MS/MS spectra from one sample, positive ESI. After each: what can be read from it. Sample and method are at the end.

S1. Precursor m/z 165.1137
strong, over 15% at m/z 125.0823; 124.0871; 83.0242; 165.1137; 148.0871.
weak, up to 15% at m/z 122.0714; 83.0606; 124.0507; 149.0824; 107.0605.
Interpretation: The ion is C8H13N4+. Confidence 1.00. It comes off at 7.5 min.
Peak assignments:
  83.0606 C4H7N2+ (loss of C4H6N2)
  107.0605 C6H7N2+ (loss of C2H6N2)
  122.0714 C6H8N3+ (loss of C2H5N)
  124.0871 C6H10N3+ (loss of C2H3N)
  125.0823 C5H9N4+ (loss of C3H4)
  148.0871 C8H10N3+ (loss of NH3)
  149.0824 C7H9N4+ (loss of CH4)
  165.1137 precursor

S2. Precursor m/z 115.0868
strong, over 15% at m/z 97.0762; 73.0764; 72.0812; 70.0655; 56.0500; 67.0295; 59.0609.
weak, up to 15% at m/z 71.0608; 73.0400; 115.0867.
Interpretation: Likely formula C5H10N2O ([M+H]+, ion C5H11N2O+). Confidence 0.89. It comes off at 7.6 min.
Peak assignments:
  56.0500 C3H6N+ (loss of C2H5NO)
  59.0609 C2H7N2+ (loss of C3H4O)
  67.0295 C3H3N2+ (loss of C2H8O)
  70.0655 C4H8N+ (loss of CH3NO)
  71.0608 C3H7N2+ (loss of C2H4O)
  72.0812 C4H10N+ (loss of HNCO)
  73.0400 C2H5N2O+ (loss of C3H6)
  73.0764 C3H9N2+ (loss of C2H2O)
  97.0762 C5H9N2+ (loss of H2O)
  115.0867 precursor

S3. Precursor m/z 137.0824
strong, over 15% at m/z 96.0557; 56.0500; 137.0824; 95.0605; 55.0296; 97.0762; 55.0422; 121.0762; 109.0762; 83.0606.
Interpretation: The ion is C6H9N4+. Confidence 0.96. It comes off at 7.6 min.
Peak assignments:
  55.0296 C2H3N2+ (loss of C4H6N2)
  56.0500 C3H6N+ (loss of C3H3N3)
  83.0606 C4H7N2+ (loss of C2H2N2)
  95.0605 C5H7N2+ (loss of CH2N2)
  96.0557 C4H6N3+ (loss of C2H3N)
  97.0762 C5H9N2+ (loss of CN2)
  137.0824 precursor

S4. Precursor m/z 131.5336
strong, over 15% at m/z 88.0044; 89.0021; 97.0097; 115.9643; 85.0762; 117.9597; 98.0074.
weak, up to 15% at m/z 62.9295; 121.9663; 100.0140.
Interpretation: Not annotated. It comes off at 7.6 min.

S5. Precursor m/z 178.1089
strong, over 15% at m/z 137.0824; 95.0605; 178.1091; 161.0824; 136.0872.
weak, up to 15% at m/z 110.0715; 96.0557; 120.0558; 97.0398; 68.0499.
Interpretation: The ion is C8H12N5+. Confidence 1.00. It comes off at 7.6 min.
Peak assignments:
  68.0499 C4H6N+
  95.0605 C5H7N2+ (loss of C3H5N3)
  96.0557 C4H6N3+ (loss of C4H6N2)
  110.0715 C5H8N3+ (loss of C3H4N2)
  120.0558 C6H6N3+ (loss of C2H6N2)
  136.0872 C7H10N3+ (loss of CH2N2)
  137.0824 C6H9N4+ (loss of C2H3N)
  161.0824 C8H9N4+ (loss of NH3)
  178.1091 precursor

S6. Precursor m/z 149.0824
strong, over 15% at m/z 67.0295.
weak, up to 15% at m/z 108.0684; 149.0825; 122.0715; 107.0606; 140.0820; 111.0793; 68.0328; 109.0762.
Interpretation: The ion is C7H9N4+. Confidence 1.00. It comes off at 7.6 min.
Peak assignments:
  67.0295 C3H3N2+ (loss of C4H6N2)
  107.0606 C6H7N2+ (loss of CH2N2)
  108.0684 C6H8N2+•
  122.0715 C6H8N3+ (loss of HCN)
  149.0825 precursor

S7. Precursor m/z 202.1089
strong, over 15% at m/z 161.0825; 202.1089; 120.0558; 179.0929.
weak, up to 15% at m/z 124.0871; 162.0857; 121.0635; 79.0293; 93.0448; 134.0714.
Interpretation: The ion is C10H12N5+. Confidence 0.99. It comes off at 7.6 min.
Peak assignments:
  79.0293 C4H3N2+
  93.0448 C5H5N2+
  120.0558 C6H6N3+ (loss of C4H6N2)
  124.0871 C6H10N3+ (loss of C4H2N2)
  134.0714 C7H8N3+ (loss of C3H4N2)
  161.0825 C8H9N4+ (loss of C2H3N)
  202.1089 precursor

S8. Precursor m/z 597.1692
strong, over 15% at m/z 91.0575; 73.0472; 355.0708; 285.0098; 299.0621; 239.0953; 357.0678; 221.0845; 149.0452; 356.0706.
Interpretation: No confident match or formula. It comes off at 7.6 min.

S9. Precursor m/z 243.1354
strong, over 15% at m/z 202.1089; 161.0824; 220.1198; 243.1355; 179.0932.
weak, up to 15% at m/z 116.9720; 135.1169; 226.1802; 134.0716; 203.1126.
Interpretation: The ion is C12H15N6+. Another ion of the same compound would help confirm this. Confidence 0.97. It comes off at 7.6 min.
Peak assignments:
  134.0716 C7H8N3+
  161.0824 C8H9N4+ (loss of C4H6N2)
  202.1089 C10H12N5+ (loss of C2H3N)
  243.1355 precursor

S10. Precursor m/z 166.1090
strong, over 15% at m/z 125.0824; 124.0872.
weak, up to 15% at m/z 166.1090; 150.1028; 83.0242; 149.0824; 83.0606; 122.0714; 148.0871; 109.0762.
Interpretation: The ion is C7H12N5+. Confidence 1.00. It comes off at 7.6 min.
Peak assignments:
  83.0606 C4H7N2+ (loss of C3H5N3)
  109.0762 C6H9N2+ (loss of CH3N3)
  122.0714 C6H8N3+ (loss of CH4N2)
  124.0872 C6H10N3+ (loss of CH2N2)
  125.0824 C5H9N4+ (loss of C2H3N)
  149.0824 C7H9N4+ (loss of NH3)
  166.1090 precursor

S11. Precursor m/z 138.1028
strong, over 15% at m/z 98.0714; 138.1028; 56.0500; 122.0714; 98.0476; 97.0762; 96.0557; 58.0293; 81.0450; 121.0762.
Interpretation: The ion is C7H12N3+. Confidence 0.98. It comes off at 7.7 min.
Peak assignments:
  56.0500 C3H6N+ (loss of C4H6N2)
  81.0450 C4H5N2+ (loss of C3H7N)
  96.0557 C4H6N3+ (loss of C3H6)
  97.0762 C5H9N2+ (loss of C2H3N)
  98.0714 C4H8N3+ (loss of C3H4)
  121.0762 C7H9N2+ (loss of NH3)
  122.0714 C6H8N3+ (loss of CH4)
  138.1028 precursor

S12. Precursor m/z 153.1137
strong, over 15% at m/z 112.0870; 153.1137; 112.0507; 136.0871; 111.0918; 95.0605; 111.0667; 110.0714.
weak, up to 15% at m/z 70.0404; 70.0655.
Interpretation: The ion is C7H13N4+. Confidence 0.99. It comes off at 7.7 min.
Peak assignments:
  70.0655 C4H8N+ (loss of C3H5N3)
  95.0605 C5H7N2+ (loss of C2H6N2)
  110.0714 C5H8N3+ (loss of C2H5N)
  111.0667 C4H7N4+ (loss of C3H6)
  111.0918 C6H11N2+ (loss of CH2N2)
  112.0870 C5H10N3+ (loss of C2H3N)
  136.0871 C7H10N3+ (loss of NH3)
  153.1137 precursor

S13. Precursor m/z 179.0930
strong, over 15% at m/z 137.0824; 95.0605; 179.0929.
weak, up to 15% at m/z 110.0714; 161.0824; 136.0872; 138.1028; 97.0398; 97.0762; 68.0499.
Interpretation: The ion is C8H11N4O+. Confidence 0.96. It comes off at 7.7 min.
Peak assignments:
  68.0499 C4H6N+
  95.0605 C5H7N2+ (loss of C3H4N2O)
  97.0398 C4H5N2O+ (loss of C4H6N2)
  97.0762 C5H9N2+ (loss of C3H2N2O)
  110.0714 C5H8N3+ (loss of C3H3NO)
  136.0872 C7H10N3+ (loss of HNCO)
  137.0824 C6H9N4+ (loss of C2H2O)
  161.0824 C8H9N4+ (loss of H2O)
  179.0929 precursor

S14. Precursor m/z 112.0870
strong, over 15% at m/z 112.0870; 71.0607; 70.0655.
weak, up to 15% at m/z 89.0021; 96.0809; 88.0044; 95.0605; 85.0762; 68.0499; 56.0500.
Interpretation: The ion is C5H10N3+. Confidence 1.00. It comes off at 7.7 min.
Peak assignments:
  56.0500 C3H6N+ (loss of C2H4N2)
  68.0499 C4H6N+ (loss of CH4N2)
  70.0655 C4H8N+ (loss of CH2N2)
  71.0607 C3H7N2+ (loss of C2H3N)
  85.0762 C4H9N2+ (loss of HCN)
  95.0605 C5H7N2+ (loss of NH3)
  112.0870 precursor

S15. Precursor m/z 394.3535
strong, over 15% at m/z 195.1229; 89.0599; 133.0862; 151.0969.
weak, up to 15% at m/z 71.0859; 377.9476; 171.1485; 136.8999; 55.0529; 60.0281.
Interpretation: Likely formula C21H44O5 ([M+NH4]+, ion C21H48NO5+). Confidence 0.95. It comes off at 7.7 min.
Possible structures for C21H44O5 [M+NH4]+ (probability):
  2-[2-[2-(2-tridecoxyethoxy)ethoxy]ethoxy]ethanol, CCCCCCCCCCCCCOCCOCCOCCOCCO: 13%
  2-[2-[2-(2-tridecan-7-yloxyethoxy)ethoxy]ethoxy]ethanol, CCCCCCC(CCCCCC)OCCOCCOCCOCCO: 6%
  CCCCCCCCCCCC(C)OCCOCCOCCOCCO (in silico): 4%
  none of these: 77%
Peak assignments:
  71.0859 C5H11+
  151.0969 C6H15O4+
  195.1229 C8H19O5+

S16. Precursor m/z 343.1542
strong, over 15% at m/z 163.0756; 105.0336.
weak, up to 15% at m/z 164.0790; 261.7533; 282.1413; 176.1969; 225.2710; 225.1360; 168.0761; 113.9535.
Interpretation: Unknown. It comes off at 7.7 min.

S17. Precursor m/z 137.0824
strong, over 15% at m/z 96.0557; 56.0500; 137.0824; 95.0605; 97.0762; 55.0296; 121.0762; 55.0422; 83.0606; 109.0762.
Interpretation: The ion is C6H9N4+. Confidence 0.96. It comes off at 7.8 min.
Peak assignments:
  55.0296 C2H3N2+ (loss of C4H6N2)
  56.0500 C3H6N+ (loss of C3H3N3)
  83.0606 C4H7N2+ (loss of C2H2N2)
  95.0605 C5H7N2+ (loss of CH2N2)
  96.0557 C4H6N3+ (loss of C2H3N)
  97.0762 C5H9N2+ (loss of CN2)
  137.0824 precursor

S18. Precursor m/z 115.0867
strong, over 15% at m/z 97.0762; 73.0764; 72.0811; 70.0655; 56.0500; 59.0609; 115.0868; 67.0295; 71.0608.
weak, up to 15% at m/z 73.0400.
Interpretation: Likely formula C5H10N2O ([M+H]+, ion C5H11N2O+). Confidence 0.89. It comes off at 7.8 min.
Peak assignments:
  56.0500 C3H6N+ (loss of C2H5NO)
  59.0609 C2H7N2+ (loss of C3H4O)
  67.0295 C3H3N2+ (loss of C2H8O)
  70.0655 C4H8N+ (loss of CH3NO)
  71.0608 C3H7N2+ (loss of C2H4O)
  72.0811 C4H10N+ (loss of HNCO)
  73.0400 C2H5N2O+ (loss of C3H6)
  73.0764 C3H9N2+ (loss of C2H2O)
  97.0762 C5H9N2+ (loss of H2O)
  115.0868 precursor

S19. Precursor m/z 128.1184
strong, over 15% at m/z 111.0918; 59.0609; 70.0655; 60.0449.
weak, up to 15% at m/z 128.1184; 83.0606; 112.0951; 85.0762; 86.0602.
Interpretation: The ion is C6H14N3+. Confidence 1.00. It comes off at 7.8 min.
Possible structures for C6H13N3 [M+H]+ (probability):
  2-(2-methyl-4,5-dihydroimidazol-1-yl)ethanamine, CC1=NCCN1CCN: 10%
  none of these: 90%
Peak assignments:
  59.0609 C2H7N2+ (loss of C4H7N)
  70.0655 C4H8N+ (loss of C2H6N2)
  83.0606 C4H7N2+ (loss of C2H7N)
  85.0762 C4H9N2+ (loss of C2H5N)
  111.0918 C6H11N2+ (loss of NH3)
  128.1184 precursor

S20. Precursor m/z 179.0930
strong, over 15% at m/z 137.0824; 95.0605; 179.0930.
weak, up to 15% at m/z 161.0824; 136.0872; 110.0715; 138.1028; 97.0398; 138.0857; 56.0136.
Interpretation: The ion is C8H11N4O+. Confidence 0.96. It comes off at 7.9 min.
Peak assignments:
  56.0136 C2H2NO+
  95.0605 C5H7N2+ (loss of C3H4N2O)
  97.0398 C4H5N2O+ (loss of C4H6N2)
  110.0715 C5H8N3+ (loss of C3H3NO)
  136.0872 C7H10N3+ (loss of HNCO)
  137.0824 C6H9N4+ (loss of C2H2O)
  161.0824 C8H9N4+ (loss of H2O)
  179.0930 precursor

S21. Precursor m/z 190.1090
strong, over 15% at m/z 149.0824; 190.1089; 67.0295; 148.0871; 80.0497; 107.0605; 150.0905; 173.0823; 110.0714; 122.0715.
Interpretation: The ion is C9H12N5+. Confidence 0.99. It comes off at 7.9 min.
Peak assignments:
  67.0295 C3H3N2+
  80.0497 C5H6N+
  107.0605 C6H7N2+ (loss of C3H5N3)
  110.0714 C5H8N3+ (loss of C4H4N2)
  122.0715 C6H8N3+ (loss of C3H4N2)
  148.0871 C8H10N3+ (loss of CH2N2)
  149.0824 C7H9N4+ (loss of C2H3N)
  150.0905 C7H10N4+•
  173.0823 C9H9N4+ (loss of NH3)
  190.1089 precursor

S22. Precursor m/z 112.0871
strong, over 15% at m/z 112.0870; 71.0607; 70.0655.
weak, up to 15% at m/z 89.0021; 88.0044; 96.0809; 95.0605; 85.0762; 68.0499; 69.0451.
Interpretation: The ion is C5H10N3+. Confidence 1.00. It comes off at 7.9 min.
Peak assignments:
  68.0499 C4H6N+ (loss of CH4N2)
  69.0451 C3H5N2+ (loss of C2H5N)
  70.0655 C4H8N+ (loss of CH2N2)
  71.0607 C3H7N2+ (loss of C2H3N)
  85.0762 C4H9N2+ (loss of HCN)
  95.0605 C5H7N2+ (loss of NH3)
  112.0870 precursor

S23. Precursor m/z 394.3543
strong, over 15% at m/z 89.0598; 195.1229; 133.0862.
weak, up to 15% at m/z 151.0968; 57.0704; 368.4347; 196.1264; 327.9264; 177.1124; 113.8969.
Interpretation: Likely formula C21H44O5 ([M+NH4]+, ion C21H48NO5+). Likely class: Organooxygen compounds. Confidence 0.96. It comes off at 7.9 min.
Possible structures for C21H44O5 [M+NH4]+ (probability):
  2-[2-[2-(2-tridecoxyethoxy)ethoxy]ethoxy]ethanol, CCCCCCCCCCCCCOCCOCCOCCOCCO: 13%
  2-[2-[2-(2-tridecan-7-yloxyethoxy)ethoxy]ethoxy]ethanol, CCCCCCC(CCCCCC)OCCOCCOCCOCCO: 6%
  CCCCCCCCCCCC(C)OCCOCCOCCOCCO (in silico): 4%
  none of these: 77%
Peak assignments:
  57.0704 C4H9+
  151.0968 C6H15O4+
  195.1229 C8H19O5+

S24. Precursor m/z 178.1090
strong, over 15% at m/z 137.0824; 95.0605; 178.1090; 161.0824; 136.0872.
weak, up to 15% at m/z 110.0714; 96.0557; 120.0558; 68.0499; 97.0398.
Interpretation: The ion is C8H12N5+. Confidence 1.00. It comes off at 7.9 min.
Peak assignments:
  68.0499 C4H6N+
  95.0605 C5H7N2+ (loss of C3H5N3)
  96.0557 C4H6N3+ (loss of C4H6N2)
  110.0714 C5H8N3+ (loss of C3H4N2)
  120.0558 C6H6N3+ (loss of C2H6N2)
  136.0872 C7H10N3+ (loss of CH2N2)
  137.0824 C6H9N4+ (loss of C2H3N)
  161.0824 C8H9N4+ (loss of NH3)
  178.1090 precursor

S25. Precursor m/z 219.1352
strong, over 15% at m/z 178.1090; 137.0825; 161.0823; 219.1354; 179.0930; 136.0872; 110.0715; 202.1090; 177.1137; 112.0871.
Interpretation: The ion is C10H15N6+. Confidence 0.97. It comes off at 7.9 min.
Peak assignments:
  110.0715 C5H8N3+
  112.0871 C5H10N3+
  136.0872 C7H10N3+ (loss of C3H5N3)
  137.0825 C6H9N4+ (loss of C4H6N2)
  161.0823 C8H9N4+ (loss of C2H6N2)
  178.1090 C8H12N5+ (loss of C2H3N)
  202.1090 C10H12N5+ (loss of NH3)
  219.1354 precursor

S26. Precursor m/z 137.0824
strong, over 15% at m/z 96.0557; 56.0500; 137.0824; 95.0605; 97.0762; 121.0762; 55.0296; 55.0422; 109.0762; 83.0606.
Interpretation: The ion is C6H9N4+. Confidence 0.96. It comes off at 7.9 min.
Peak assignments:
  55.0296 C2H3N2+ (loss of C4H6N2)
  56.0500 C3H6N+ (loss of C3H3N3)
  83.0606 C4H7N2+ (loss of C2H2N2)
  95.0605 C5H7N2+ (loss of CH2N2)
  96.0557 C4H6N3+ (loss of C2H3N)
  97.0762 C5H9N2+ (loss of CN2)
  137.0824 precursor

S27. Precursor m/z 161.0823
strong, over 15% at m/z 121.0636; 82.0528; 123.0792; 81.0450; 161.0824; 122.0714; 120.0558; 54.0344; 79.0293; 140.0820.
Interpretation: The ion is C8H9N4+. Confidence 0.94. It comes off at 7.9 min.
Peak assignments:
  54.0344 C3H4N+
  79.0293 C4H3N2+ (loss of C4H6N2)
  81.0450 C4H5N2+ (loss of C4H4N2)
  120.0558 C6H6N3+ (loss of C2H3N)
  121.0636 C6H7N3+•
  122.0714 C6H8N3+ (loss of C2HN)
  161.0824 precursor

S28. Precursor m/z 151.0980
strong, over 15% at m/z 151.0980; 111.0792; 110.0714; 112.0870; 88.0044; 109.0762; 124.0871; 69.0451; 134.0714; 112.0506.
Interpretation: The ion is C7H11N4+. Confidence 0.99. It comes off at 7.9 min.
Peak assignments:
  69.0451 C3H5N2+ (loss of C4H6N2)
  109.0762 C6H9N2+ (loss of CH2N2)
  110.0714 C5H8N3+ (loss of C2H3N)
  112.0870 C5H10N3+ (loss of C2HN)
  124.0871 C6H10N3+ (loss of HCN)
  134.0714 C7H8N3+ (loss of NH3)
  151.0980 precursor

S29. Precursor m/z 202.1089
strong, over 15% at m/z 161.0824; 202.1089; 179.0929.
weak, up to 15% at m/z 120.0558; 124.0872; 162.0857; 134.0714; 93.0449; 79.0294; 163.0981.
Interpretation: The ion is C10H12N5+. Confidence 0.99. It comes off at 8.0 min.
Peak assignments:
  79.0294 C4H3N2+
  93.0449 C5H5N2+
  120.0558 C6H6N3+ (loss of C4H6N2)
  124.0872 C6H10N3+ (loss of C4H2N2)
  134.0714 C7H8N3+ (loss of C3H4N2)
  161.0824 C8H9N4+ (loss of C2H3N)
  163.0981 C8H11N4+ (loss of C2HN)
  202.1089 precursor

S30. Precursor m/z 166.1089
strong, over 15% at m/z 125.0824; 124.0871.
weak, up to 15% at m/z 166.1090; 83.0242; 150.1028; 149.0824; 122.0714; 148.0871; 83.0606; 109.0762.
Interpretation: The ion is C7H12N5+. Confidence 1.00. It comes off at 8.0 min.
Peak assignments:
  83.0606 C4H7N2+ (loss of C3H5N3)
  109.0762 C6H9N2+ (loss of CH3N3)
  122.0714 C6H8N3+ (loss of CH4N2)
  124.0871 C6H10N3+ (loss of CH2N2)
  125.0824 C5H9N4+ (loss of C2H3N)
  149.0824 C7H9N4+ (loss of NH3)
  166.1090 precursor

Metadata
Mass spectrometer: Q Exactive
Study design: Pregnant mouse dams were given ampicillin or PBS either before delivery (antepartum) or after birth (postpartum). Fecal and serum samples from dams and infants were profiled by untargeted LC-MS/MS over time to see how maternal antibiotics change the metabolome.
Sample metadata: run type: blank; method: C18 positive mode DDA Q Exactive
Study: Maternal Infant Mouse Antibiotics
Keywords: antibiotics, milk
